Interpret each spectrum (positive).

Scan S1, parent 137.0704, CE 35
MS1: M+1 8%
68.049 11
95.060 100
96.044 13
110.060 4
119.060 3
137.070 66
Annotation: Composition C7H9N2O+; not identified further. Confidence 1.00. It comes off at 2.6 min.
Fragment ions: 68.049 C4H6N+ loss of C3H3NO; 95.060 C5H7N2+ loss of C2H2O; 96.044 C5H6NO+ loss of C2H3N; 110.060 C6H8NO+ loss of HCN; 137.070 C7H9N2O+ (precursor)

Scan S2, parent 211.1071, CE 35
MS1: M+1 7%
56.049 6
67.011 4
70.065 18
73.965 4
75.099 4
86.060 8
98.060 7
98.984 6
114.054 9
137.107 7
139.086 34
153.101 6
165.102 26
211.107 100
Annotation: C10H15N2O3+; most likely C10H14N2O3 as [M+H]+. No structure assigned. Likely class: Carboxylic acids and derivatives. Confidence 0.74. It comes off at 2.6 min.
Fragment ions: 56.049 C3H6N+ loss of C7H9NO3; 70.065 C4H8N+ loss of C6H7NO3; 86.060 C4H8NO+ loss of C6H7NO2; 98.060 C5H8NO+ loss of C5H7NO2; 114.054 C5H8NO2+ loss of C5H7NO; 137.107 C8H13N2+ loss of C2H2O3; 139.086 C7H11N2O+ loss of C3H4O2; 153.101 C8H13N2O+ loss of C2H2O2; 165.102 C9H13N2O+ loss of CH2O2; 211.107 C10H15N2O3+ (precursor)

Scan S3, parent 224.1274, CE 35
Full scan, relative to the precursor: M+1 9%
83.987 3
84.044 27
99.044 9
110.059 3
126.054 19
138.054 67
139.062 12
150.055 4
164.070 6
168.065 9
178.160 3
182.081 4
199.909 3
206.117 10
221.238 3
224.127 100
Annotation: Composition C12H18NO3+; not identified further. Confidence 1.00. It comes off at 2.6 min.
Fragment ions: 84.044 C4H6NO+ loss of C8H12O2; 99.044 C5H7O2+ loss of C7H11NO; 110.059 C6H8NO+ loss of C6H10O2; 126.054 C6H8NO2+ loss of C6H10O; 138.054 C7H8NO2+ loss of C5H10O; 139.062 C7H9NO2+•; 150.055 C8H8NO2+ loss of C4H10O; 164.070 C9H10NO2+ loss of C3H8O; 168.065 C8H10NO3+ loss of C4H8; 182.081 C9H12NO3+ loss of C3H6; 206.117 C12H16NO2+ loss of H2O; 224.127 C12H18NO3+ (precursor)

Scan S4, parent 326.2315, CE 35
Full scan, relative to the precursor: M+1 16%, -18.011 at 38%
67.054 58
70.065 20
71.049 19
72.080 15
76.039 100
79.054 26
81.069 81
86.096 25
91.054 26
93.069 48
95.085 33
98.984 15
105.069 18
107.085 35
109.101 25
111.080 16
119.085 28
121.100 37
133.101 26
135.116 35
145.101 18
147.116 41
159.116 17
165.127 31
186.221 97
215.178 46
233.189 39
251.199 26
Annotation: Composition C18H32NO4+; not identified further. Likely class: Carboxylic acids and derivatives. Confidence 0.99. It comes off at 2.6 min.
Fragment ions: 67.054 C5H7+; 70.065 C4H8N+; 71.049 C4H7O+; 72.080 C4H10N+; 76.039 C2H6NO2+; 79.054 C6H7+; 81.069 C6H9+; 86.096 C5H12N+; 91.054 C7H7+; 93.069 C7H9+; 95.085 C7H11+; 105.069 C8H9+; 107.085 C8H11+; 109.101 C8H13+; 111.080 C7H11O+; 119.085 C9H11+; 121.100 C9H13+; 133.101 C10H13+ loss of C8H19NO4; 135.116 C10H15+ loss of C8H17NO4; 145.101 C11H13+ loss of C7H19NO4; 147.116 C11H15+ loss of C7H17NO4; 159.116 C12H15+ loss of C6H17NO4; 165.127 C11H17O+ loss of C7H15NO3; 186.221 C12H28N+ loss of C6H4O4; 215.178 C16H23+ loss of C2H9NO4; 233.189 C16H25O+ loss of C2H7NO3; 251.199 C16H27O2+ loss of C2H5NO2

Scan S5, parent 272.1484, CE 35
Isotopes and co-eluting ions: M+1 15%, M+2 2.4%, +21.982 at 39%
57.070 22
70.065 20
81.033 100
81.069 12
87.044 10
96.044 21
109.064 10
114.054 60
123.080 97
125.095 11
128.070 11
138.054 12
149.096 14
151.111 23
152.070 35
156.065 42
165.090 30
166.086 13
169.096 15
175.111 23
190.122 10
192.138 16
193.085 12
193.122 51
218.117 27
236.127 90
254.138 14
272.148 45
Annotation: Composition C13H22NO5+; not identified further. Confidence 0.99. It comes off at 2.6 min.
Fragment ions: 57.070 C4H9+; 70.065 C4H8N+; 81.033 C5H5O+ loss of C8H17NO4; 81.069 C6H9+ loss of C7H13NO5; 87.044 C4H7O2+ loss of C9H15NO3; 96.044 C5H6NO+ loss of C8H16O4; 109.064 C7H9O+ loss of C6H13NO4; 114.054 C5H8NO2+ loss of C8H14O3; 123.080 C8H11O+ loss of C5H11NO4; 125.095 C8H13O+ loss of C5H9NO4; 128.070 C6H10NO2+ loss of C7H12O3; 138.054 C7H8NO2+ loss of C6H14O3; 149.096 C10H13O+ loss of C3H9NO4; 151.111 C10H15O+ loss of C3H7NO4; 152.070 C8H10NO2+ loss of C5H12O3; 156.065 C7H10NO3+ loss of C6H12O2; 165.090 C10H13O2+ loss of C3H9NO3; 166.086 C9H12NO2+ loss of C4H10O3; 175.111 C12H15O+ loss of CH7NO4; 190.122 C12H16NO+ loss of CH6O4; 192.138 C12H18NO+ loss of CH4O4; 193.085 C11H13O3+ loss of C2H9NO2; 193.122 C12H17O2+ loss of CH5NO3; 218.117 C13H16NO2+ loss of 3 H2O; 236.127 C13H18NO3+ loss of 2 H2O; 254.138 C13H20NO4+ loss of H2O; 272.148 C13H22NO5+ (precursor)

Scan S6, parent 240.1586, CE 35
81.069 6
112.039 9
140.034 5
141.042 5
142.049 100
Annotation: C13H22NO3+; most likely C13H21NO3 as [M+H]+. No structure assigned. Confidence 0.94. It comes off at 2.6 min.
Ranked candidates for C13H21NO3 [M+H]+: 10% 5-heptoxy-2-(hydroxymethyl)-1H-pyridin-4-one, CCCCCCCOc1c[nH]c(CO)cc1=O; 90% none of these
Fragment ions: 81.069 C6H9+ loss of C7H13NO3; 112.039 C5H6NO2+ loss of C8H16O; 140.034 C6H6NO3+ loss of C7H16; 142.049 C6H8NO3+ loss of C7H14

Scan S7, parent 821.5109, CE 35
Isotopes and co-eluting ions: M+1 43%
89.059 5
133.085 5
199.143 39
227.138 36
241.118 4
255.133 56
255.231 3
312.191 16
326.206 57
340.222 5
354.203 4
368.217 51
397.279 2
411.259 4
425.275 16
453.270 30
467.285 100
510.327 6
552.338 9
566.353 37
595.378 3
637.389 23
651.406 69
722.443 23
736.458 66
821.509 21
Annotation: No annotation. It comes off at 2.6 min.

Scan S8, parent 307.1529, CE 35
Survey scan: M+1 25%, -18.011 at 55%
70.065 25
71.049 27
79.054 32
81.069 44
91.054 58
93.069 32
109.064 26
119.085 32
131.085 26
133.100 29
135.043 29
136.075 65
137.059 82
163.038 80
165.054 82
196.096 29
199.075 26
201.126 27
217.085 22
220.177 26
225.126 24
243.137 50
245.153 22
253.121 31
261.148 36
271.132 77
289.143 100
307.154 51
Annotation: Level 4: C17H23O5+. It comes off at 2.6 min.
Fragment ions: 71.049 C4H7O+; 79.054 C6H7+; 81.069 C6H9+; 91.054 C7H7+; 93.069 C7H9+; 109.064 C7H9O+ loss of C10H14O4; 119.085 C9H11+ loss of C8H12O5; 131.085 C10H11+ loss of C7H12O5; 133.100 C10H13+ loss of C7H10O5; 135.043 C8H7O2+ loss of C9H16O3; 137.059 C8H9O2+ loss of C9H14O3; 163.038 C9H7O3+ loss of C8H16O2; 165.054 C9H9O3+ loss of C8H14O2; 201.126 C14H17O+ loss of C3H6O4; 217.085 C13H13O3+ loss of C4H10O2; 225.126 C16H17O+ loss of CH6O4; 243.137 C16H19O2+ loss of CH2O2 + H2O; 245.153 C16H21O2+ loss of CH2O3; 253.121 C17H17O2+ loss of 3 H2O; 261.148 C16H21O3+ loss of CH2O2; 271.132 C17H19O3+ loss of 2 H2O; 289.143 C17H21O4+ loss of H2O; 307.154 C17H23O5+ (precursor)

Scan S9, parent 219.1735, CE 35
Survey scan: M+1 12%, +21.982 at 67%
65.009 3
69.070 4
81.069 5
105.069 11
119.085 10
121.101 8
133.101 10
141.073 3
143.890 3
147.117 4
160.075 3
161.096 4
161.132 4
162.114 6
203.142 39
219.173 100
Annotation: Composition C15H23O+; not identified further. Likely class: Benzene and substituted derivatives. Possibly formed in the source. Confidence 1.00. It comes off at 2.6 min.
Fragment ions: 69.070 C5H9+ loss of C10H14O; 81.069 C6H9+ loss of C9H14O; 105.069 C8H9+ loss of C7H14O; 119.085 C9H11+ loss of C6H12O; 121.101 C9H13+ loss of C6H10O; 133.101 C10H13+ loss of C5H10O; 147.117 C11H15+ loss of C4H8O; 161.096 C11H13O+ loss of C4H10; 161.132 C12H17+ loss of C3H6O; 203.142 C14H19O+ loss of CH4; 219.173 C15H23O+ (precursor)

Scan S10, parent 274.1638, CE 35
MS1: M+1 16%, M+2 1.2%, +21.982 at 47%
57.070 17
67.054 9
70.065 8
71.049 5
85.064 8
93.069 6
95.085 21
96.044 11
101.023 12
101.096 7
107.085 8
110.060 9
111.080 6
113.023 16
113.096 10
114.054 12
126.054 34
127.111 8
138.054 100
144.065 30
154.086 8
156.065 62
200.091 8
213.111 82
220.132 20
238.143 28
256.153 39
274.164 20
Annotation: Composition C13H24NO5+; not identified further. Confidence 0.92. It comes off at 2.6 min.
Fragment ions: 57.070 C4H9+; 67.054 C5H7+; 70.065 C4H8N+; 71.049 C4H7O+; 85.064 C5H9O+ loss of C8H15NO4; 93.069 C7H9+ loss of C6H15NO5; 95.085 C7H11+ loss of C6H13NO5; 96.044 C5H6NO+ loss of C8H18O4; 101.023 C4H5O3+ loss of C9H19NO2; 101.096 C6H13O+ loss of C7H11NO4; 107.085 C8H11+ loss of C5H13NO5; 110.060 C6H8NO+ loss of C7H16O4; 111.080 C7H11O+ loss of C6H13NO4; 113.023 C5H5O3+ loss of C8H19NO2; 113.096 C7H13O+ loss of C6H11NO4; 114.054 C5H8NO2+ loss of C8H16O3; 126.054 C6H8NO2+ loss of C7H16O3; 127.111 C8H15O+ loss of C5H9NO4; 138.054 C7H8NO2+ loss of C6H16O3; 144.065 C6H10NO3+ loss of C7H14O2; 154.086 C8H12NO2+ loss of C5H12O3; 156.065 C7H10NO3+ loss of C6H14O2; 200.091 C9H14NO4+ loss of C4H10O; 213.111 C11H17O4+ loss of C2H7NO; 220.132 C13H18NO2+ loss of 3 H2O; 238.143 C13H20NO3+ loss of 2 H2O; 256.153 C13H22NO4+ loss of H2O; 274.164 C13H24NO5+ (precursor)

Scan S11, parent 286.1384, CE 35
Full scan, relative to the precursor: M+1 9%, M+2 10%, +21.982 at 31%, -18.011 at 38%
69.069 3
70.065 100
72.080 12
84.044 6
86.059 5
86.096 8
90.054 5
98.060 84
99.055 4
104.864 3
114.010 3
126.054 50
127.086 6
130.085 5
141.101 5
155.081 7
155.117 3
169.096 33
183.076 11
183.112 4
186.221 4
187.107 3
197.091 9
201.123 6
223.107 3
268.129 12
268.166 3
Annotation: C12H20N3O5+; most likely C12H19N3O5 as [M+H]+. No structure assigned. Likely class: Carboxylic acids and derivatives. Confidence 0.97. It comes off at 2.6 min.
Ranked candidates for C12H19N3O5 [M+H]+: 22% CC(NC(=O)C(C)NC(=O)C1CCCN1C=O)C(=O)O (in silico); 78% none of these
Fragment ions: 70.065 C4H8N+; 72.080 C4H10N+; 84.044 C4H6NO+; 86.059 C4H8NO+; 86.096 C5H12N+; 90.054 C3H8NO2+ loss of C9H12N2O3; 98.060 C5H8NO+ loss of C7H12N2O4; 126.054 C6H8NO2+ loss of C6H12N2O3; 127.086 C6H11N2O+ loss of C6H9NO4; 130.085 C6H12NO2+ loss of C6H8N2O3; 141.101 C7H13N2O+ loss of C5H7NO4; 155.081 C7H11N2O2+ loss of C5H9NO3; 169.096 C8H13N2O2+ loss of C4H7NO3; 183.076 C8H11N2O3+ loss of C4H9NO2; 183.112 C9H15N2O2+ loss of C3H5NO3; 197.091 C9H13N2O3+ loss of C3H7NO2; 201.123 C9H17N2O3+ loss of C3H3NO2; 268.129 C12H18N3O4+ loss of H2O

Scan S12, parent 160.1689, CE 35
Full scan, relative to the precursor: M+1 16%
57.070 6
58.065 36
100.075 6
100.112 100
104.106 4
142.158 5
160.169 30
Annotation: C9H22NO+; most likely C9H21NO as [M+H]+. No structure assigned. Confidence 0.98. It comes off at 2.6 min.
Ranked candidates for C9H21NO [M+H]+: 15% 4-[butyl(methyl)amino]butan-2-ol, CCCCN(C)CCC(C)O (in silico); 85% none of these
Fragment ions: 57.070 C4H9+ loss of C5H13NO; 58.065 C3H8N+ loss of C6H14O; 100.112 C6H14N+ loss of C3H8O; 142.158 C9H20N+ loss of H2O; 160.169 C9H22NO+ (precursor)

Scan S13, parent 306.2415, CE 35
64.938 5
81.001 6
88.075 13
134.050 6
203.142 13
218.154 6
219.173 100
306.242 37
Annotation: Composition C19H32NO2+; not identified further. Likely class: Benzene and substituted derivatives. Confidence 1.00. It comes off at 2.6 min.
Fragment ions: 88.075 C4H10NO+; 203.142 C14H19O+ loss of C5H13NO; 219.173 C15H23O+ loss of C4H9NO; 306.242 C19H32NO2+ (precursor)

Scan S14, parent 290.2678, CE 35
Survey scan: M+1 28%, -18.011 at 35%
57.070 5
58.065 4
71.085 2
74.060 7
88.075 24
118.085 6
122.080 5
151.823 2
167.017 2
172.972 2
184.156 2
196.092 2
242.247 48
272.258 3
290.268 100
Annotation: Ion formula probably C16H36NO3+. Confidence 0.50. It comes off at 2.7 min.
Fragment ions: 57.070 C4H9+; 58.065 C3H8N+; 71.085 C5H11+; 74.060 C3H8NO+; 88.075 C4H10NO+; 118.085 C5H12NO2+ loss of C11H24O; 122.080 C4H12NO3+ loss of C12H24; 242.247 C15H32NO+ loss of CH4O2; 272.258 C16H34NO2+ loss of H2O; 290.268 C16H36NO3+ (precursor)

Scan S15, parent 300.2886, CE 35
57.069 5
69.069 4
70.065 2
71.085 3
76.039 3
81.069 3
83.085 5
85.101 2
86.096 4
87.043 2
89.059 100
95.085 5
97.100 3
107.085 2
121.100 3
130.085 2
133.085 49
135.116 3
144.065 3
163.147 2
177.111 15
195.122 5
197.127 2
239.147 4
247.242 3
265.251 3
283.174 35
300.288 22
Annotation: Composition C18H38NO2+; not identified further. Confidence 1.00. It comes off at 2.7 min.
Fragment ions: 57.069 C4H9+; 69.069 C5H9+; 83.085 C6H11+; 86.096 C5H12N+; 95.085 C7H11+; 300.288 C18H38NO2+ (precursor)

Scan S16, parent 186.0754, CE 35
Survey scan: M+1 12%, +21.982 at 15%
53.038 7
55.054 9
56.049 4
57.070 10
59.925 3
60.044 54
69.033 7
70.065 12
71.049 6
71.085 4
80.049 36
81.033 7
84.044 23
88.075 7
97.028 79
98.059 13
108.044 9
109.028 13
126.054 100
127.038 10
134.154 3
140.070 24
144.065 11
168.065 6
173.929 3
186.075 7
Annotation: Composition C8H12NO4+; not identified further. Confidence 1.00. It comes off at 2.7 min.
Fragment ions: 53.038 C4H5+ loss of C4H7NO4; 55.054 C4H7+ loss of C4H5NO4; 56.049 C3H6N+ loss of C5H6O4; 57.070 C4H9+ loss of C4H3NO4; 60.044 C2H6NO+ loss of C6H6O3; 69.033 C4H5O+ loss of C4H7NO3; 70.065 C4H8N+ loss of C4H4O4; 71.049 C4H7O+ loss of C4H5NO3; 80.049 C5H6N+ loss of C3H6O4; 81.033 C5H5O+ loss of C3H7NO3; 84.044 C4H6NO+ loss of C4H6O3; 88.075 C4H10NO+ loss of C4H2O3; 97.028 C5H5O2+ loss of C3H7NO2; 98.059 C5H8NO+ loss of C3H4O3; 108.044 C6H6NO+ loss of C2H6O3; 109.028 C6H5O2+ loss of C2H7NO2; 126.054 C6H8NO2+ loss of C2H4O2; 127.038 C6H7O3+ loss of C2H5NO; 140.070 C7H10NO2+ loss of CH2O2; 144.065 C6H10NO3+ loss of C2H2O; 168.065 C8H10NO3+ loss of H2O; 186.075 C8H12NO4+ (precursor)

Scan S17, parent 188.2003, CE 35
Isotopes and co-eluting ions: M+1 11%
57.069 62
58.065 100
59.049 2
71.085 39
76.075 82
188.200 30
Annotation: C11H26NO+; most likely C11H25NO as [M+H]+. No structure assigned. Likely class: Organonitrogen compounds. Confidence 1.00. It comes off at 2.7 min.
Fragment ions: 57.069 C4H9+ loss of C7H17NO; 58.065 C3H8N+ loss of C8H18O; 71.085 C5H11+ loss of C6H15NO; 76.075 C3H10NO+ loss of C8H16; 188.200 C11H26NO+ (precursor)

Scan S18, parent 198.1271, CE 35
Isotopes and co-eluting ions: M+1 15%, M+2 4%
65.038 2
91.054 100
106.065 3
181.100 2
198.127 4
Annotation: Composition C14H16N+; not identified further. Likely class: Benzene and substituted derivatives. Confidence 1.00. It comes off at 2.7 min.
Fragment ions: 91.054 C7H7+ loss of C7H9N; 198.127 C14H16N+ (precursor)

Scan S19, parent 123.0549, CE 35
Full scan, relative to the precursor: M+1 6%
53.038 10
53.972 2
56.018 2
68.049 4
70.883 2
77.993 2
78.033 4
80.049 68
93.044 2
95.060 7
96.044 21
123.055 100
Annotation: [M+H]+ of Nicotinamide (C6H6N2O); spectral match. O=C(N)c1cccnc1. Class: Pyridines and derivatives. It comes off at 2.8 min.
Fragment ions: 53.038 C4H5+ loss of C2H2N2O; 68.049 C4H6N+ loss of C2HNO; 78.033 C5H4N+ loss of CH3NO; 80.049 C5H6N+ loss of HNCO; 96.044 C5H6NO+ loss of HCN; 123.055 C6H7N2O+ (precursor)

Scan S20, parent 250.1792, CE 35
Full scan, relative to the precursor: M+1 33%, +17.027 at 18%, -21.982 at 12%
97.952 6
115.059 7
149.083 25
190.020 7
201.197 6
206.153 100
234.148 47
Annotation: Composition C15H24NO2+; not identified further. Confidence 0.96. It comes off at 2.8 min.
Fragment ions: 149.083 C9H11NO+•; 206.153 C13H20NO+ loss of C2H4O; 234.148 C14H20NO2+ loss of CH4

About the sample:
Organism: Homo sapiens
Acquired on: Obitrap ID-X Tribrid
Material: tibial bone
Method: HILIC, positive ESI, metabolomics
Time: 834 days post-mortem
Clinical group: deceased body donor
Decomposition stage: Skeletonised
Study: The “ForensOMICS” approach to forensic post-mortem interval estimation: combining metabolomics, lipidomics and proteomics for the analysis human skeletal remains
